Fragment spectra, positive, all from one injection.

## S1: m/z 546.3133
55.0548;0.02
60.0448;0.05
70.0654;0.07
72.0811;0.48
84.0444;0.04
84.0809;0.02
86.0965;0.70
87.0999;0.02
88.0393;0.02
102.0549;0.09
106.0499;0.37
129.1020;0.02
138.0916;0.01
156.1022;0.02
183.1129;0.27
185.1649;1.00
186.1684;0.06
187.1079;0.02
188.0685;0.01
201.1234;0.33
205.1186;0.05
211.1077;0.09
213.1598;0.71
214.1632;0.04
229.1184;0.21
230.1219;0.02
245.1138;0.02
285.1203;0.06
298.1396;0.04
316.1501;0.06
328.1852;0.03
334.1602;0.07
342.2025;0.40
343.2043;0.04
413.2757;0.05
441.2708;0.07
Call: Likely formula C24H43N5O9 ([M+H]+, ion C24H44N5O9+). Confidence 0.99. Retention 2.1 min.
Fragment ions: 441.2708 C21H37N4O6+ (C3H7NO3 lost); 342.2025 C16H28N3O5+; 334.1602 C13H24N3O7+; 316.1501 C13H22N3O6+; 298.1396 C13H20N3O5+; 285.1203 C11H17N4O5+; 229.1184 C10H17N2O4+; 213.1598 C11H21N2O2+; 211.1077 C10H15N2O3+; 205.1186 C8H17N2O4+; 201.1234 C9H17N2O3+; 185.1649 C10H21N2O+; 183.1129 C9H15N2O2+; 106.0499 C3H8NO3+; 102.0549 C4H8NO2+; 86.0965 C5H12N+; 84.0444 C4H6NO+; 72.0811 C4H10N+; 70.0654 C4H8N+; 60.0448 C2H6NO+

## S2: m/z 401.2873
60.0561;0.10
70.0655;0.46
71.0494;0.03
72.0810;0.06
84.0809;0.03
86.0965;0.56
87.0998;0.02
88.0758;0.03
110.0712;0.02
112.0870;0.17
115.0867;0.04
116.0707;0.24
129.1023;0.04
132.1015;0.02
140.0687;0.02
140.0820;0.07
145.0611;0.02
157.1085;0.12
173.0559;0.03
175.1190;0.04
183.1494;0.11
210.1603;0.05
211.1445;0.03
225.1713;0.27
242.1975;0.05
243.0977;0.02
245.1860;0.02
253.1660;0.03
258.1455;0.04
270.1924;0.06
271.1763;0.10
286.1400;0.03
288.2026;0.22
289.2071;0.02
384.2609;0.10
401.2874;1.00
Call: Likely formula C18H36N6O4 ([M+H]+, ion C18H37N6O4+). Class: Polypeptides. Confidence 0.97. Retention 2.2 min.
Fragment ions: 401.2874 C18H37N6O4+ (precursor); 384.2609 C18H34N5O4+ (NH3 lost); 288.2026 C12H26N5O3+ (C6H11NO lost); 271.1763 C12H23N4O3+ (C6H14N2O lost); 270.1924 C12H24N5O2+ (C6H13NO2 lost); 258.1455 C11H20N3O4+ (C7H17N3 lost); 253.1660 C12H21N4O2+ (C6H16N2O2 lost); 245.1860 C12H25N2O3+ (C6H12N4O lost); 242.1975 C11H24N5O+ (C7H13NO3 lost); 225.1713 C11H21N4O+ (C7H16N2O3 lost); 211.1445 C11H19N2O2+ (C7H18N4O2 lost); 210.1603 C11H20N3O+ (C7H17N3O3 lost); 183.1494 C10H19N2O+; 175.1190 C6H15N4O2+; 173.0559 C6H9N2O4+; 157.1085 C6H13N4O+; 140.0820 C6H10N3O+; 129.1023 C6H13N2O+; 116.0707 C5H10NO2+; 115.0867 C5H11N2O+; 112.0870 C5H10N3+; 88.0758 C4H10NO+; 86.0965 C5H12N+; 84.0809 C5H10N+; 72.0810 C4H10N+; 71.0494 C4H7O+; 70.0655 C4H8N+
Ranked candidates for C18H36N6O4 [M+H]+: Arg-Ile-Ile, CCC(C)C(NC(=O)C(NC(=O)C(N)CCCN=C(N)N)C(C)CC)C(=O)O: 8%; Arg-Ile-Leu, CCC(C)C(NC(=O)C(N)CCCN=C(N)N)C(=O)NC(CC(C)C)C(=O)O: 4%; Arg-Leu-Ile, CCC(C)C(NC(=O)C(CC(C)C)NC(=O)C(N)CCCN=C(N)N)C(=O)O: 4%; other: 84%

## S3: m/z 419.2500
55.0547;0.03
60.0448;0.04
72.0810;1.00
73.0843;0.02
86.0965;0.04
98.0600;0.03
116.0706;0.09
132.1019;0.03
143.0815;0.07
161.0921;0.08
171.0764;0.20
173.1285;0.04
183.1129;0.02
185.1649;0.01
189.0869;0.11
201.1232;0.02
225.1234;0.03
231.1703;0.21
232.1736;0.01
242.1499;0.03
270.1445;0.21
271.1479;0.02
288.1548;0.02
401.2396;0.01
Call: Likely formula C18H34N4O7 ([M+H]+, ion C18H35N4O7+). Class: Carboxylic acids and derivatives. Confidence 0.98. Retention 2.1 min.
Fragment ions: 270.1445 C12H20N3O4+ (C6H15NO3 lost); 231.1703 C11H23N2O3+ (C7H12N2O4 lost); 189.0869 C7H13N2O4+; 171.0764 C7H11N2O3+; 161.0921 C6H13N2O3+; 143.0815 C6H11N2O2+; 116.0706 C5H10NO2+; 72.0810 C4H10N+
Ranked candidates for C18H34N4O7 [M+H]+: CC(C)CC(NC(=O)C(NC(=O)C(NC(=O)C(N)CO)C(C)O)C(C)C)C(=O)O: 22%; CCC(C)C(NC(=O)C(NC(=O)C(NC(=O)C(N)CO)C(C)O)C(C)C)C(=O)O (in silico): 3%; other: 75%

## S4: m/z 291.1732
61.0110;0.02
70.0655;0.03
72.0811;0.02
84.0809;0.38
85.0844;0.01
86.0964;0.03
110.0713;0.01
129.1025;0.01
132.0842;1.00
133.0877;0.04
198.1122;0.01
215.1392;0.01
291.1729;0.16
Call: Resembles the [M+H]+ spectrum of Met-Leu (CSCCC(N)C(=O)NC(CC(C)C)C(=O)O, m/z 263.1424); the precursor differs by +C2H4. 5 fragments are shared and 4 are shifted. That gives C13H26N2O3S ([M+H]+). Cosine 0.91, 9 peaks. Retention 2.1 min.
Fragment ions: 291.1729 C13H27N2O3S+ (precursor); 215.1392 C10H19N2O3+ (C3H8S lost); 198.1122 C10H16NO3+ (C3H11NS lost); 132.0842 C6H14NS+ (C7H13NO3 lost); 86.0964 C5H12N+; 84.0809 C5H10N+; 70.0655 C4H8N+; 61.0110 C2H5S+

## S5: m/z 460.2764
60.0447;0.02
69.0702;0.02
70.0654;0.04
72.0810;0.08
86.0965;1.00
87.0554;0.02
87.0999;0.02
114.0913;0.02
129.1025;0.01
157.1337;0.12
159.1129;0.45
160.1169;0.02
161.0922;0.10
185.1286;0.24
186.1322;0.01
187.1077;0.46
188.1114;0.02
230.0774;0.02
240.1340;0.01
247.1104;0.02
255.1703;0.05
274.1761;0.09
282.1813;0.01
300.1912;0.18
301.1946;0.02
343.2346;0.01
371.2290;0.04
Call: Likely formula C20H37N5O7 ([M+H]+, ion C20H38N5O7+). Class: Carboxylic acids and derivatives. Confidence 0.96. Retention 2.1 min.
Fragment ions: 300.1912 C14H26N3O4+ (C6H12N2O3 lost); 274.1761 C12H24N3O4+ (C8H14N2O3 lost); 255.1703 C13H23N2O3+; 187.1077 C8H15N2O3+; 185.1286 C9H17N2O2+; 161.0922 C6H13N2O3+; 159.1129 C7H15N2O2+; 157.1337 C8H17N2O+; 86.0965 C5H12N+; 72.0810 C4H10N+; 70.0654 C4H8N+
Ranked candidates for C20H37N5O7 [M+H]+: CCC(C)C(NC(=O)C(NC(=O)C(N)CO)C(C)C)C(=O)NC(C)C(=O)NC(C)C(=O)O (in silico): 11%; other: 89%

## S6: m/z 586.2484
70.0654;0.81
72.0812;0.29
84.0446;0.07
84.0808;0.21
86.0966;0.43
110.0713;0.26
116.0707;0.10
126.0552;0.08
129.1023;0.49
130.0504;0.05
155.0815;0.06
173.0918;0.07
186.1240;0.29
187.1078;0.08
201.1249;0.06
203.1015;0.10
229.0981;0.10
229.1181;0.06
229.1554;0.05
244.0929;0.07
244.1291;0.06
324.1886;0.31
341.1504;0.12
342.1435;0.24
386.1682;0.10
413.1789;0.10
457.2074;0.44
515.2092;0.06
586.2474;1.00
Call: Likely formula C26H37N5O9 ([M+Na]+, ion C26H37N5NaO9+). Class: Polypeptides. Another ion of the same compound would help confirm this. Confidence 0.93. Retention 2.2 min.
Fragment ions: 586.2474 C26H37N5NaO9+ (precursor); 515.2092 C23H32N4NaO8+ (C3H5NO lost); 342.1435 C16H21N3NaO4+; 244.1291 C10H18N3O4+; 244.0929 C9H14N3O5+; 229.1181 C10H17N2O4+; 201.1249 C12H18NaO+; 187.1078 C8H15N2O3+; 186.1240 C8H16N3O2+; 173.0918 C7H13N2O3+; 155.0815 C7H11N2O2+; 130.0504 C5H8NO3+; 129.1023 C6H13N2O+; 126.0552 C6H8NO2+; 116.0707 C5H10NO2+; 110.0713 C5H8N3+; 86.0966 C5H12N+; 84.0808 C5H10N+; 84.0446 C4H6NO+; 72.0812 C4H10N+; 70.0654 C4H8N+

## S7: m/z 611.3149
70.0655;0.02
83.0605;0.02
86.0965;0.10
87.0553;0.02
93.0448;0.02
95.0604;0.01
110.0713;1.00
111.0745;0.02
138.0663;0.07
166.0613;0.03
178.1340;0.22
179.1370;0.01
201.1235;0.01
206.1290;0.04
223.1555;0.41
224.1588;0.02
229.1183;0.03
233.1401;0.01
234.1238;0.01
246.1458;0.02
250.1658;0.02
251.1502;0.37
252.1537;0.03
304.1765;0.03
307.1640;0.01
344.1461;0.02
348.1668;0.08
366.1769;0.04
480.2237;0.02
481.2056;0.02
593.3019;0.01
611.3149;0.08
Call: Likely formula C26H42N8O9 ([M+H]+, ion C26H43N8O9+). Confidence 1.00. Retention 2.1 min.
Fragment ions: 611.3149 C26H43N8O9+ (precursor); 251.1502 C12H19N4O2+; 223.1555 C11H19N4O+; 206.1290 C11H16N3O+; 178.1340 C10H16N3+; 138.0663 C6H8N3O+; 110.0713 C5H8N3+; 86.0965 C5H12N+

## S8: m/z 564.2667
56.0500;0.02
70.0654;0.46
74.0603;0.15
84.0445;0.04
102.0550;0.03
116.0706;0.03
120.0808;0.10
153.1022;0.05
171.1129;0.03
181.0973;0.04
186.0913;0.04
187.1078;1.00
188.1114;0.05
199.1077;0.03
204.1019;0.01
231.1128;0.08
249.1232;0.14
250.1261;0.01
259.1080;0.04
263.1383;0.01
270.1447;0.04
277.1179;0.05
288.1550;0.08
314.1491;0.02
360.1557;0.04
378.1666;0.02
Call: Likely formula C26H37N5O9 ([M+H]+, ion C26H38N5O9+). Class: Polypeptides. Confidence 1.00. Retention 2.2 min.
Fragment ions: 360.1557 C18H22N3O5+; 288.1550 C12H22N3O5+; 277.1179 C14H17N2O4+; 259.1080 C14H15N2O3+; 249.1232 C13H17N2O3+; 231.1128 C13H15N2O2+; 187.1078 C8H15N2O3+; 153.1022 C8H13N2O+; 120.0808 C8H10N+; 84.0445 C4H6NO+; 74.0603 C3H8NO+; 70.0654 C4H8N+
Ranked candidates for C26H37N5O9 [M+H]+: CC(NC(=O)C1CCCN1C(=O)C(NC(=O)C(Cc1ccccc1)NC(=O)C(N)CCC(=O)O)C(C)O)C(=O)O (in silico): 20%; other: 80%

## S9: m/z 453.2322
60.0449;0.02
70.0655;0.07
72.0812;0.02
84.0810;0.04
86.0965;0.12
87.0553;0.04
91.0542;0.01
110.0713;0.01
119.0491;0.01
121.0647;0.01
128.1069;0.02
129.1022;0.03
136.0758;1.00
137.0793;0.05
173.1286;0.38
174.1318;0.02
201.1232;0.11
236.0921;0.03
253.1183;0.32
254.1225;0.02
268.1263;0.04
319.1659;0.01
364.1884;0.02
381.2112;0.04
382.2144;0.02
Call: Likely formula C21H32N4O7 ([M+H]+, ion C21H33N4O7+). Class: Polypeptides. Confidence 0.99. Retention 2.1 min.
Fragment ions: 253.1183 C12H17N2O4+; 201.1232 C9H17N2O3+; 173.1286 C8H17N2O2+; 136.0758 C8H10NO+; 86.0965 C5H12N+; 70.0655 C4H8N+
Ranked candidates for C21H32N4O7 [M+H]+: CC(C)CC(NC(=O)C(N)CO)C(=O)NC(Cc1ccc(O)cc1)C(=O)NC(C)C(=O)O: 10%; CCC(C)C(NC(=O)C(N)CO)C(=O)NC(Cc1ccc(O)cc1)C(=O)NC(C)C(=O)O (in silico): 3%; other: 87%

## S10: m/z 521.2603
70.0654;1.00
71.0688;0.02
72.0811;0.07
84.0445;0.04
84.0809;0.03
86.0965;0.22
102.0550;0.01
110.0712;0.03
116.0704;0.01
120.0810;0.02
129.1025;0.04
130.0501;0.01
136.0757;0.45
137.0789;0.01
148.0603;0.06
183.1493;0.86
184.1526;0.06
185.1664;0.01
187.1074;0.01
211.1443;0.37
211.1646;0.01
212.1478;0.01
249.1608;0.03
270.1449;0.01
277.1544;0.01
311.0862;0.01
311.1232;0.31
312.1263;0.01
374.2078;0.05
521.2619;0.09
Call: Likely formula C25H36N4O8 ([M+H]+, ion C25H37N4O8+). Class: Polypeptides. Confidence 0.97. Retention 2.2 min.
Fragment ions: 521.2619 C25H37N4O8+ (precursor); 374.2078 C20H28N3O4+ (C5H9NO4 lost); 311.1232 C14H19N2O6+; 211.1443 C11H19N2O2+; 183.1493 C10H19N2O+; 148.0603 C5H10NO4+; 136.0757 C8H10NO+; 86.0965 C5H12N+; 84.0445 C4H6NO+; 72.0811 C4H10N+; 70.0654 C4H8N+
Ranked candidates for C25H36N4O8 [M+H]+: CCC(C)C(NC(=O)C1CCCN1)C(=O)NC(Cc1ccc(O)cc1)C(=O)NC(CCC(=O)O)C(=O)O (in silico): 15%; CC(C)CC(NC(=O)C1CCCN1)C(=O)NC(Cc1ccc(O)cc1)C(=O)NC(CCC(=O)O)C(=O)O (in silico): 9%; other: 76%

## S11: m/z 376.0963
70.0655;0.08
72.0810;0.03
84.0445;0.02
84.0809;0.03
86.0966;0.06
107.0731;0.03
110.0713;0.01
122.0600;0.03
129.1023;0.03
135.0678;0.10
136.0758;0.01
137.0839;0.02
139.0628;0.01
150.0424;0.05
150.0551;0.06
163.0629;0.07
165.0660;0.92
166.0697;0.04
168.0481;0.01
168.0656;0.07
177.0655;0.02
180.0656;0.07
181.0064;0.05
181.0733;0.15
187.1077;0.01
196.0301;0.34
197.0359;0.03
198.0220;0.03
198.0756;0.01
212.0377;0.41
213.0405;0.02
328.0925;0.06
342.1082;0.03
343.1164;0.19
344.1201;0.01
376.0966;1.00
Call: Likely formula C17H17N3O5S ([M+H]+, ion C17H18N3O5S+). Class: Benzimidazoles. Confidence 0.94. Retention 2.2 min.
Fragment ions: 376.0966 C17H18N3O5S+ (precursor); 343.1164 C17H17N3O5+•; 328.0925 C16H14N3O5+ (CH4S lost); 212.0377 C9H10NO3S+ (C8H8N2O2 lost); 181.0733 C9H11NO3+•; 181.0064 C7H5N2O2S+ (C10H13NO3 lost); 180.0656 C9H10NO3+ (C8H8N2O2S lost); 168.0656 C8H10NO3+; 165.0660 C8H9N2O2+; 150.0551 C8H8NO2+; 135.0678 C8H9NO+•; 86.0966 C5H12N+; 70.0655 C4H8N+

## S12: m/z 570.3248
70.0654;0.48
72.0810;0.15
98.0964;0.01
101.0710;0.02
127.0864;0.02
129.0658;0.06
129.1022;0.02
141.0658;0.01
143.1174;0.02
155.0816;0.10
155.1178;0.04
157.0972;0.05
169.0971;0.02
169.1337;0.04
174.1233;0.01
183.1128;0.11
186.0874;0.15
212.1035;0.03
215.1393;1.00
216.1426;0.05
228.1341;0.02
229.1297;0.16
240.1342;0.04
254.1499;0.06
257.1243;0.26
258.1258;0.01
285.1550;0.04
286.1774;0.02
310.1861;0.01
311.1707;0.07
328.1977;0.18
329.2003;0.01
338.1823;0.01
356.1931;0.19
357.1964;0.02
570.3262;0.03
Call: Likely formula C25H43N7O8 ([M+H]+, ion C25H44N7O8+). Class: Polypeptides. Confidence 0.94. Retention 2.1 min.
Fragment ions: 570.3262 C25H44N7O8+ (precursor); 356.1931 C15H26N5O5+; 254.1499 C12H20N3O3+; 240.1342 C11H18N3O3+; 229.1297 C9H17N4O3+; 215.1393 C10H19N2O3+; 186.0874 C7H12N3O3+; 183.1128 C9H15N2O2+; 157.0972 C7H13N2O2+; 155.0816 C7H11N2O2+; 129.0658 C5H9N2O2+; 72.0810 C4H10N+; 70.0654 C4H8N+
Ranked candidates for C25H43N7O8 [M+H]+: CC(N)C(=O)NCC(=O)NCC(=O)NC(C)C(=O)NC(C(=O)N1CCCC1C(=O)NC(C(=O)O)C(C)C)C(C)C (in silico): 7%; CC(NC(=O)CN)C(=O)NCC(=O)NC(C)C(=O)NC(C(=O)N1CCCC1C(=O)NC(C(=O)O)C(C)C)C(C)C (in silico): 3%; other: 90%

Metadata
Species: Homo sapiens
MS platform: Q Exactive
Study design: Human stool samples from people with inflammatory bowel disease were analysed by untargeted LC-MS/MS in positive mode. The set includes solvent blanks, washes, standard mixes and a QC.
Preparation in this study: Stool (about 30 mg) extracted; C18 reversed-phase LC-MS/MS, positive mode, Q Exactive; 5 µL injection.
Clinical group: inflammatory bowel disease
Method: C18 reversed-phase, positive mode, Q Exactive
Material: feces
Project: SEED - Hyperbaric
